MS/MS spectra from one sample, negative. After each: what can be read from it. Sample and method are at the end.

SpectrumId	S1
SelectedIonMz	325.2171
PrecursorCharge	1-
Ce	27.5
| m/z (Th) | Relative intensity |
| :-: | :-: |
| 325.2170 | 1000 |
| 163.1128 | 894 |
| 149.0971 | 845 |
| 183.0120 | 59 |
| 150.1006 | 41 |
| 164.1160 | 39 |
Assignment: C22H29O2-; most likely C22H30O2 as [M-H]-. No structure assigned. Estimated probability 1.00.
Candidates for C22H30O2 [M-H]-, with the chance of each: Cc1cc(Cc2cc(C)cc(C(C)(C)C)c2O)c(O)c(C(C)C)c1: 19%; Cc1cc(Cc2cccc(C(C)(C)C)c2O)c(O)c(C(C)(C)C)c1: 5%; Cc1cc(Cc2cc(C(C)(C)C)ccc2O)c(O)c(C(C)(C)C)c1: 4%; Cc1cc(O)c(C(C)C)cc1Cc1cc(C(C)(C)C)c(O)cc1C: 3%; Cc1cc(C(C)(C)C)cc(Cc2cc(C(C)(C)C)ccc2O)c1O (in silico): 3%; not listed: 66%
Peak formulas, by exact mass: 149.0971: C10H13O-; 163.1128: C11H15O-; 325.2170: precursor

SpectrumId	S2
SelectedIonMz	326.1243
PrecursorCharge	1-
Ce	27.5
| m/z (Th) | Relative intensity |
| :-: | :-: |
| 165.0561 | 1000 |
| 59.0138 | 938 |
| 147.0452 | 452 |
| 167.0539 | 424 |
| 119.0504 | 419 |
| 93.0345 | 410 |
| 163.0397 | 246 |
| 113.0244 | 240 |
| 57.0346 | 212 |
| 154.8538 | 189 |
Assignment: Ion formula probably C15H20NO7-. Estimated probability 0.89.
Peak formulas, by exact mass: 57.0346: C3H5O-; 59.0138: C2H3O2-; 93.0345: C6H5O-; 113.0244: C5H5O3-; 119.0504: C8H7O-; 147.0452: C9H7O2-; 163.0397: C9H7O3-; 165.0561: C9H9O3-

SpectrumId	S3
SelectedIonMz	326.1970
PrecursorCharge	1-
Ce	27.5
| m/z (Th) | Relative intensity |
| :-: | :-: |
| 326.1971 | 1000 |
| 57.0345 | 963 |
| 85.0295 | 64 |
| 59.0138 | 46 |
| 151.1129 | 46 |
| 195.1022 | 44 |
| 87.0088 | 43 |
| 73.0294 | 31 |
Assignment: Ion formula probably C17H28NO5-. Estimated probability 0.64.
Peak formulas, by exact mass: 57.0345: C3H5O-; 59.0138: C2H3O2-; 85.0295: C4H5O2-; 87.0088: C3H3O3-; 151.1129: C10H15O-; 195.1022: C11H15O3-; 326.1971: precursor

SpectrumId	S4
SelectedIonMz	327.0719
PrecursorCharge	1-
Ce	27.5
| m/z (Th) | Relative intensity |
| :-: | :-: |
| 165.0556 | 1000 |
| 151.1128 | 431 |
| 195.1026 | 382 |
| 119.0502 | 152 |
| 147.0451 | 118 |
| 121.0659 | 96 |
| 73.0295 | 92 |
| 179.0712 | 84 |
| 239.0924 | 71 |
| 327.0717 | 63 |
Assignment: C14H15O9-; most likely C14H16O9 as [M-H]-. No structure assigned. Estimated probability 0.94.
Peak formulas, by exact mass: 73.0295: C3H5O2-; 119.0502: C8H7O-; 121.0659: C8H9O-; 147.0451: C9H7O2-; 165.0556: C9H9O3-; 179.0712: C10H11O3-; 195.1026: C11H15O3-; 239.0924: C12H15O5- (C2O4 lost); 327.0717: precursor

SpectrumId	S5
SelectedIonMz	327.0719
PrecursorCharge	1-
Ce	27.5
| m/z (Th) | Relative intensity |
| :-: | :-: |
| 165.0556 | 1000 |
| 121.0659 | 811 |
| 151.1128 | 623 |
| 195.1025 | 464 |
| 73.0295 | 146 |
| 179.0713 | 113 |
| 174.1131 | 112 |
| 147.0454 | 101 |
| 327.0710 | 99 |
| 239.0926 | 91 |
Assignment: C14H15O9-; most likely C14H16O9 as [M-H]-. No structure assigned. Estimated probability 0.93.
Peak formulas, by exact mass: 73.0295: C3H5O2-; 121.0659: C8H9O-; 147.0454: C9H7O2-; 165.0556: C9H9O3-; 179.0713: C10H11O3-; 195.1025: C11H15O3-; 239.0926: C12H15O5- (C2O4 lost); 327.0710: precursor

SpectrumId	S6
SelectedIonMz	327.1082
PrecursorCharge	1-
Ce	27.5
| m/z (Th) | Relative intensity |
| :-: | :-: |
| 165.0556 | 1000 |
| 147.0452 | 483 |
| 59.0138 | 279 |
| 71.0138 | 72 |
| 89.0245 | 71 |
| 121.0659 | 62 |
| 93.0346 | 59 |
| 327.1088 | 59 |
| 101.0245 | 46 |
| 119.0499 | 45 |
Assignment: C15H19O8-; most likely C15H20O8 as [M-H]-. No structure assigned. Estimated probability 0.94.
Peak formulas, by exact mass: 59.0138: C2H3O2-; 71.0138: C3H3O2-; 89.0245: C3H5O3-; 93.0346: C6H5O-; 101.0245: C4H5O3-; 119.0499: C8H7O-; 121.0659: C8H9O-; 147.0452: C9H7O2-; 165.0556: C9H9O3-; 327.1088: precursor

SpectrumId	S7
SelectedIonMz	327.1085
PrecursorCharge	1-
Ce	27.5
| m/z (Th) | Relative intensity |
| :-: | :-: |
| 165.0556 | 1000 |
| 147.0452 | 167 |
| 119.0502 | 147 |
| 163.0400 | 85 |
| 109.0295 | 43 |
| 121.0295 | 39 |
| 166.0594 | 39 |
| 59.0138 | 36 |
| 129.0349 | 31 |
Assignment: C15H19O8-; most likely C15H20O8 as [M-H]-. No structure assigned. Estimated probability 0.99.
Peak formulas, by exact mass: 109.0295: C6H5O2-; 119.0502: C8H7O-; 147.0452: C9H7O2-; 163.0400: C9H7O3-; 165.0556: C9H9O3-

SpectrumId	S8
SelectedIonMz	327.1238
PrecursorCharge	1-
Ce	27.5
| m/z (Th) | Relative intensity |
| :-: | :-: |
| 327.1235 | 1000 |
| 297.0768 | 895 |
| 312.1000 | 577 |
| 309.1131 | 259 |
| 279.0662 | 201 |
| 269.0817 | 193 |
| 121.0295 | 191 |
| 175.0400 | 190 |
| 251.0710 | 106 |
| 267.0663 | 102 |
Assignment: C19H19O5-; most likely C19H20O5 as [M-H]-. No structure assigned. Estimated probability 1.00.
Peak formulas, by exact mass: 121.0295: C7H5O2-; 175.0400: C10H7O3-; 251.0710: C16H11O3- (C3H8O2 lost); 267.0663: C16H11O4- (C3H8O lost); 269.0817: C16H13O4- (C3H6O lost); 279.0662: C17H11O4- (C2H8O lost); 297.0768: C17H13O5- (C2H6 lost); 309.1131: C19H17O4- (H2O lost); 312.1000: C18H16O5-•; 327.1235: precursor

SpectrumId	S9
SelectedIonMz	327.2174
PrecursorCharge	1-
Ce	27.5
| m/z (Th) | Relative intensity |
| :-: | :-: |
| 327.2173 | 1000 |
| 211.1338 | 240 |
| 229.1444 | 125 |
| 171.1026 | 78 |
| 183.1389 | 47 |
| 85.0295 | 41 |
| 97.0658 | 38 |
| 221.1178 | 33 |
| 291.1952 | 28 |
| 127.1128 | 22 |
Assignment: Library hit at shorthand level: FA 18:2;O3 | C18H32O5 | [M-H]-. (fatty acid).
Peak formulas, by exact mass: 85.0295: C4H5O2-; 97.0658: C6H9O-; 127.1128: C8H15O-; 171.1026: C9H15O3-; 183.1389: C11H19O2-; 211.1338: C12H19O3-; 229.1444: C12H21O4- (C6H10O lost); 327.2173: precursor

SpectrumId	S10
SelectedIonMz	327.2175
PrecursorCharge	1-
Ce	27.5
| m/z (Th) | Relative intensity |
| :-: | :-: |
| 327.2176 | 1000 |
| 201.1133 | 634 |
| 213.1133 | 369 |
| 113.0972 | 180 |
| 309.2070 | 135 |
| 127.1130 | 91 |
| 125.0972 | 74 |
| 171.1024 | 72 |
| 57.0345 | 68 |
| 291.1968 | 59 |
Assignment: The ion is C18H31O5-. Likely class: Fatty Acyls. Estimated probability 1.00.
Peak formulas, by exact mass: 57.0345: C3H5O-; 113.0972: C7H13O-; 125.0972: C8H13O-; 127.1130: C8H15O-; 171.1024: C9H15O3-; 201.1133: C10H17O4-; 213.1133: C11H17O4-; 291.1968: C18H27O3- (2 H2O lost); 309.2070: C18H29O4- (H2O lost); 327.2176: precursor

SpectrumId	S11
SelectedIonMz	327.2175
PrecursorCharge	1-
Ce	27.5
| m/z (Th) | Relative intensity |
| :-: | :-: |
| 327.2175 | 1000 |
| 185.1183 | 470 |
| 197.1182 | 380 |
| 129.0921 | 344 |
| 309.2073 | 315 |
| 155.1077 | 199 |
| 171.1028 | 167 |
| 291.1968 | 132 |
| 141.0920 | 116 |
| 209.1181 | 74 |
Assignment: The ion is C18H31O5-. Estimated probability 1.00.
Peak formulas, by exact mass: 129.0921: C7H13O2-; 141.0920: C8H13O2-; 155.1077: C9H15O2-; 171.1028: C9H15O3-; 185.1183: C10H17O3-; 197.1182: C11H17O3-; 209.1181: C12H17O3-; 291.1968: C18H27O3- (2 H2O lost); 309.2073: C18H29O4- (H2O lost); 327.2175: precursor

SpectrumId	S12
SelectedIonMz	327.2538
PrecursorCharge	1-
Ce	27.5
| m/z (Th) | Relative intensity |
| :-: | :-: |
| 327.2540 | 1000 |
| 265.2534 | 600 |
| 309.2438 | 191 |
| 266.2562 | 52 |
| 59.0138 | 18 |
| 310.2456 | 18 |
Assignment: C19H35O4-; most likely C19H36O4 as [M-H]-. No structure assigned. Likely class: Fatty Acyls. Estimated probability 0.99.
Candidates for C19H36O4 [M-H]-, with the chance of each: Nonadecandioic acid, O=C(O)CCCCCCCCCCCCCCCCCC(=O)O: 45%; 4-propan-2-ylhexadecanedioic acid, CC(C)C(CCCCCCCCCCCC(=O)O)CCC(=O)O: 4%; not listed: 51%
Peak formulas, by exact mass: 265.2534: C18H33O- (CH2O3 lost); 309.2438: C19H33O3- (H2O lost); 327.2540: precursor

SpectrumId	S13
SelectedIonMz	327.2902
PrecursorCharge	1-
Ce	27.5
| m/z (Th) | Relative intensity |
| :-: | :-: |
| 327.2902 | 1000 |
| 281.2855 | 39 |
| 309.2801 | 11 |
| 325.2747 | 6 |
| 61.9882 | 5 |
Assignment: The ion is C20H39O3-. Likely class: Fatty Acyls. Estimated probability 1.00.
Peak formulas, by exact mass: 281.2855: C19H37O- (CH2O2 lost); 309.2801: C20H37O2- (H2O lost); 327.2902: precursor

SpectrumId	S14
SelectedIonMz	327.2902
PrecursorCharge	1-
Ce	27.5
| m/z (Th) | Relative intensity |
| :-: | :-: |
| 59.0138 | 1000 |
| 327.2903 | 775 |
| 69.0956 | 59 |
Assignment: The ion is C20H39O3-. Estimated probability 0.96.
Peak formulas, by exact mass: 59.0138: C2H3O2-; 327.2903: precursor

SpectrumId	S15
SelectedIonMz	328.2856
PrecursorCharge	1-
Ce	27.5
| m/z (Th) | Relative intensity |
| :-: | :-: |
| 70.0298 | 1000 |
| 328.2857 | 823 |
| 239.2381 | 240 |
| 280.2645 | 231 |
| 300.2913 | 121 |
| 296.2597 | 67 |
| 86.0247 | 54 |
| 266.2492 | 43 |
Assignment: C19H38NO3-; most likely C19H39NO3 as [M-H]-. No structure assigned. Likely class: Carboxylic acids and derivatives. Estimated probability 0.99.
Candidates for C19H39NO3 [M-H]-, with the chance of each: N-[(2S,3R)-1,3-dihydroxyoctadecan-2-yl]formamide, CCCCCCCCCCCCCCCC(O)C(CO)NC=O: 45%; not listed: 55%
Peak formulas, by exact mass: 70.0298: C3H4NO-; 86.0247: C3H4NO2-; 239.2381: C16H31O- (C3H7NO2 lost); 266.2492: C17H32NO- (C2H6O2 lost); 280.2645: C18H34NO- (CH4O2 lost); 296.2597: C18H34NO2- (CH4O lost); 300.2913: C18H38NO2- (CO lost); 328.2857: precursor

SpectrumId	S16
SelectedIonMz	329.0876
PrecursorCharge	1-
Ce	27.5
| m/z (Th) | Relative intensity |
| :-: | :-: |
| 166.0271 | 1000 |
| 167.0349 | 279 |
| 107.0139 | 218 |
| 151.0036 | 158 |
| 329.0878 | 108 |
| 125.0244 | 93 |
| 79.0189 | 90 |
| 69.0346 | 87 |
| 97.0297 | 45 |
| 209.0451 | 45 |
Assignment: Level 3: related to the [M-H]- ion of trichocarpin, O=C(OCc1ccccc1)c1cc(O)ccc1OC1OC(CO)C(O)C(O)C1O, with -C6H4 (-76.0313 Da). Likely C14H18O9, observed as [M-H]-. The formula is firmer than the structure.
Peak formulas, by exact mass: 79.0189: C5H3O-; 166.0271: C8H6O4-•; 167.0349: C8H7O4-; 209.0451: C10H9O5-; 329.0878: precursor

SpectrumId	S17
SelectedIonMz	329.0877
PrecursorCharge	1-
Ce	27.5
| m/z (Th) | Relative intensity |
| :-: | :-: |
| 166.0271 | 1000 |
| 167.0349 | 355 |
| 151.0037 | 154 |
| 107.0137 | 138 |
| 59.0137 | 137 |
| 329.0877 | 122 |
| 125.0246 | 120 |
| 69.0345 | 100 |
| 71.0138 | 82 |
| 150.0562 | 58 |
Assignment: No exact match. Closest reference: trichocarpin, O=C(OCc1ccccc1)c1cc(O)ccc1OC1OC(CO)C(O)C(O)C1O ([M-H]- 405.1191), shifted by -76.0313 (-C6H4). Likely C14H18O9, observed as [M-H]-. The link is tentative.
Peak formulas, by exact mass: 166.0271: C8H6O4-•; 167.0349: C8H7O4-; 329.0877: precursor

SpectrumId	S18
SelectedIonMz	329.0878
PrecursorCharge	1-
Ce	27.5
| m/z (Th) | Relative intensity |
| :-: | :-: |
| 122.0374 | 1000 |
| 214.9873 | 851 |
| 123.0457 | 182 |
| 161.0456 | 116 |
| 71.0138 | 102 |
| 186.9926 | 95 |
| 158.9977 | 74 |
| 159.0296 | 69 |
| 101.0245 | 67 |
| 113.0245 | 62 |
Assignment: C14H17O9-; most likely C14H18O9 as [M-H]-. No structure assigned. Likely class: Organooxygen compounds. Estimated probability 0.93.
Peak formulas, by exact mass: 71.0138: C3H3O2-; 101.0245: C4H5O3-; 113.0245: C5H5O3-; 122.0374: C7H6O2-•; 123.0457: C7H7O2-; 159.0296: C6H7O5-; 161.0456: C6H9O5-

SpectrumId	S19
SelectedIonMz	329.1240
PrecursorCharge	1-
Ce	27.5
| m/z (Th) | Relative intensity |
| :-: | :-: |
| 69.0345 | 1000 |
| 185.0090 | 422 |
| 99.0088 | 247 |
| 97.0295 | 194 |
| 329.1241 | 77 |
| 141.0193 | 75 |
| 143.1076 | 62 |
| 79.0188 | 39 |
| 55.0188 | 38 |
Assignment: C15H21O8-; most likely C15H22O8 as [M-H]-. No structure assigned. Estimated probability 0.96.
Peak formulas, by exact mass: 69.0345: C4H5O-; 97.0295: C5H5O2-; 99.0088: C4H3O3-; 141.0193: C6H5O4-; 143.1076: C8H15O2-; 185.0090: C7H5O6-; 329.1241: precursor

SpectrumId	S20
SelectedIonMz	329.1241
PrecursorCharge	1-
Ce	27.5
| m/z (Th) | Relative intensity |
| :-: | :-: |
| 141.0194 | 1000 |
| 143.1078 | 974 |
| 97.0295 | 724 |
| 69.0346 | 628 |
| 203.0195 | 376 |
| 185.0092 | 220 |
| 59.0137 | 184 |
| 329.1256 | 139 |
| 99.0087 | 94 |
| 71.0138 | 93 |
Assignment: The ion is C15H21O8-. Estimated probability 1.00.
Peak formulas, by exact mass: 59.0137: C2H3O2-; 69.0346: C4H5O-; 71.0138: C3H3O2-; 97.0295: C5H5O2-; 99.0087: C4H3O3-; 141.0194: C6H5O4-; 143.1078: C8H15O2-; 185.0092: C7H5O6-; 203.0195: C7H7O7-; 329.1256: precursor

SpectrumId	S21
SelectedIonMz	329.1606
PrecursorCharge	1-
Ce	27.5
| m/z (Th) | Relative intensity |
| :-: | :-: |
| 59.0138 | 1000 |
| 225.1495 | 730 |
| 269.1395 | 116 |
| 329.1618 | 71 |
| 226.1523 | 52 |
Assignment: The ion is C16H25O7-. Estimated probability 1.00.
Peak formulas, by exact mass: 59.0138: C2H3O2-; 225.1495: C13H21O3-; 269.1395: C14H21O5- (C2H4O2 lost); 329.1618: precursor

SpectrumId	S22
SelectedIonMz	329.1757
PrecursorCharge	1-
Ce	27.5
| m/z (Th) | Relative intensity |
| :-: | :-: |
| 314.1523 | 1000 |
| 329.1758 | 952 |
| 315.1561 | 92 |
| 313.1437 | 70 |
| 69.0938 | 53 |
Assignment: C20H25O4-; most likely C20H26O4 as [M-H]-. No structure assigned. Estimated probability 0.99.
Peak formulas, by exact mass: 313.1437: C19H21O4- (CH4 lost); 314.1523: C19H22O4-•; 329.1758: precursor

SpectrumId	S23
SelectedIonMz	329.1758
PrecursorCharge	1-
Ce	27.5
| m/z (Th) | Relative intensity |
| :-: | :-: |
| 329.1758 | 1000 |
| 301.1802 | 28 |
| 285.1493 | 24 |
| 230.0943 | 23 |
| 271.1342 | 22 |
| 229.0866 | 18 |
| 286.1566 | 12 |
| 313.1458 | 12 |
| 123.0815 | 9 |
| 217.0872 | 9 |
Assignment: The ion is C20H25O4-. Estimated probability 1.00.
Peak formulas, by exact mass: 123.0815: C8H11O-; 217.0872: C13H13O3-; 229.0866: C14H13O3-; 230.0943: C14H14O3-•; 271.1342: C17H19O3- (C3H6O lost); 285.1493: C18H21O3- (C2H4O lost); 286.1566: C18H22O3-•; 301.1802: C19H25O3- (CO lost); 313.1458: C19H21O4- (CH4 lost); 329.1758: precursor

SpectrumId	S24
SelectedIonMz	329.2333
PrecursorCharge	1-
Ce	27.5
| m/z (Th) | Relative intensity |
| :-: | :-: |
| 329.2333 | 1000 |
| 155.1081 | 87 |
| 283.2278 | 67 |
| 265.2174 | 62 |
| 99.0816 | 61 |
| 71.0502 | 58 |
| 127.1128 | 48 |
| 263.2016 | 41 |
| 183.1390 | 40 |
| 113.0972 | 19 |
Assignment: The ion is C18H33O5-. Likely class: Fatty Acyls. Estimated probability 0.99.
Peak formulas, by exact mass: 71.0502: C4H7O-; 99.0816: C6H11O-; 113.0972: C7H13O-; 127.1128: C8H15O-; 155.1081: C9H15O2-; 183.1390: C11H19O2-; 263.2016: C17H27O2- (CH6O3 lost); 265.2174: C17H29O2- (CH2O2 + H2O lost); 283.2278: C17H31O3- (CH2O2 lost); 329.2333: precursor

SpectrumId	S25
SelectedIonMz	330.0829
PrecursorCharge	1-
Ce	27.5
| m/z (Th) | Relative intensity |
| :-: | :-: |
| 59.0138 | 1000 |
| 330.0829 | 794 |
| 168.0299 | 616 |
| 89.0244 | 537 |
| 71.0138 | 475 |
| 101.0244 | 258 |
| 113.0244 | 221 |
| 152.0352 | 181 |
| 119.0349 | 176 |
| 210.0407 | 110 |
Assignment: C13H16NO9-; most likely C13H17NO9 as [M-H]-. No structure assigned. Estimated probability 0.99.
Candidates for C13H17NO9 [M-H]-, with the chance of each: O=[N+]([O-])c1ccc(O)c(COC2OC(CO)C(O)C(O)C2O)c1 (in silico): 15%; not listed: 85%
Peak formulas, by exact mass: 59.0138: C2H3O2-; 71.0138: C3H3O2-; 89.0244: C3H5O3-; 101.0244: C4H5O3-; 113.0244: C5H5O3-; 119.0349: C4H7O4-; 152.0352: C7H6NO3-; 168.0299: C7H6NO4-; 210.0407: C9H8NO5-; 330.0829: precursor

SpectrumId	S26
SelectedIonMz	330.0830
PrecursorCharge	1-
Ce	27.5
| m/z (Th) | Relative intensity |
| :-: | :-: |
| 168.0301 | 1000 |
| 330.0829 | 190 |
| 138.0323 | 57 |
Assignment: C13H16NO9-; most likely C13H17NO9 as [M-H]-. No structure assigned. Estimated probability 1.00.
Peak formulas, by exact mass: 168.0301: C7H6NO4-; 330.0829: precursor

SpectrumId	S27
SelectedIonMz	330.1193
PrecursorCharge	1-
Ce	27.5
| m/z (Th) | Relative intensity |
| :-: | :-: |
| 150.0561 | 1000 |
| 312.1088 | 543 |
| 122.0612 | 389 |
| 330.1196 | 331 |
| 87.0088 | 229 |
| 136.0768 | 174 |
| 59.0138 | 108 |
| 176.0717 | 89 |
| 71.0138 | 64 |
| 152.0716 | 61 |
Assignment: C14H20NO8-; most likely C14H21NO8 as [M-H]-. No structure assigned. Likely class: Pyridines and derivatives. Estimated probability 0.99.
Candidates for C14H21NO8 [M-H]-, with the chance of each: Pyridoxine + O-Hex, Cc1ncc(COC2OC(CO)C(O)C(O)C2O)c(CO)c1O: 26%; Cc1ncc(COC2(CO)OC(CO)C(O)C2O)c(CO)c1O: 12%; Cc1ncc(COCC2OC(O)C(O)C(O)C2O)c(CO)c1O: 7%; not listed: 55%
Peak formulas, by exact mass: 59.0138: C2H3O2-; 71.0138: C3H3O2-; 87.0088: C3H3O3-; 122.0612: C7H8NO-; 136.0768: C8H10NO-; 150.0561: C8H8NO2-; 152.0716: C8H10NO2-; 176.0717: C10H10NO2-; 312.1088: C14H18NO7- (H2O lost); 330.1196: precursor

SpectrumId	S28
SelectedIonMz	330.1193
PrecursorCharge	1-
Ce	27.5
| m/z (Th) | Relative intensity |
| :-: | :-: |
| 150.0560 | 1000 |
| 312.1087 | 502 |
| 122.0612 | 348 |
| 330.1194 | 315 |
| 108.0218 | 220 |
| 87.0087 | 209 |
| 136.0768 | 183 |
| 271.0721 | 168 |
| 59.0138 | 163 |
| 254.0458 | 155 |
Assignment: C14H20NO8-; most likely C14H21NO8 as [M-H]-. No structure assigned. Likely class: Pyridines and derivatives. Estimated probability 0.95.
Candidates for C14H21NO8 [M-H]-, with the chance of each: Pyridoxine + O-Hex, Cc1ncc(COC2OC(CO)C(O)C(O)C2O)c(CO)c1O: 26%; Cc1ncc(COC2(CO)OC(CO)C(O)C2O)c(CO)c1O: 12%; Cc1ncc(COCC2OC(O)C(O)C(O)C2O)c(CO)c1O: 7%; not listed: 55%
Peak formulas, by exact mass: 59.0138: C2H3O2-; 87.0087: C3H3O3-; 108.0218: C6H4O2-•; 122.0612: C7H8NO-; 136.0768: C8H10NO-; 150.0560: C8H8NO2-; 312.1087: C14H18NO7- (H2O lost); 330.1194: precursor

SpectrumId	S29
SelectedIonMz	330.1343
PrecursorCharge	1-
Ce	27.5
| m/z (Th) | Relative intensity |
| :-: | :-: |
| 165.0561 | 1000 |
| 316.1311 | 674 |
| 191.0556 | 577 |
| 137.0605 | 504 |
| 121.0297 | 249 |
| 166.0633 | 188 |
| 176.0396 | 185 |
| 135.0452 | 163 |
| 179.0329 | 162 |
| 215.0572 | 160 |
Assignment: The ion is C18H20NO5-. Estimated probability 0.96.
Peak formulas, by exact mass: 121.0297: C7H5O2-; 135.0452: C8H7O2-; 137.0605: C8H9O2-; 165.0561: C9H9O3-; 166.0633: C9H10O3-•

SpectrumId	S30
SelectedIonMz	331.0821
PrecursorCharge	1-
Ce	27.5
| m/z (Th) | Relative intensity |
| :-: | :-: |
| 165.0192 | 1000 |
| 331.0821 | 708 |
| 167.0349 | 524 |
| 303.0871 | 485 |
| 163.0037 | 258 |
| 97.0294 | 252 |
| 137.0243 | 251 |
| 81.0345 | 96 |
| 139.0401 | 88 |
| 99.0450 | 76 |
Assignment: The ion is C17H15O7-. Estimated probability 1.00.
Peak formulas, by exact mass: 81.0345: C5H5O-; 97.0294: C5H5O2-; 99.0450: C5H7O2-; 137.0243: C7H5O3-; 139.0401: C7H7O3-; 165.0192: C8H5O4-; 167.0349: C8H7O4-; 303.0871: C16H15O6- (CO lost); 331.0821: precursor

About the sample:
Source given for the study: Stemona japonica
Instrument: Q Exactive
Study: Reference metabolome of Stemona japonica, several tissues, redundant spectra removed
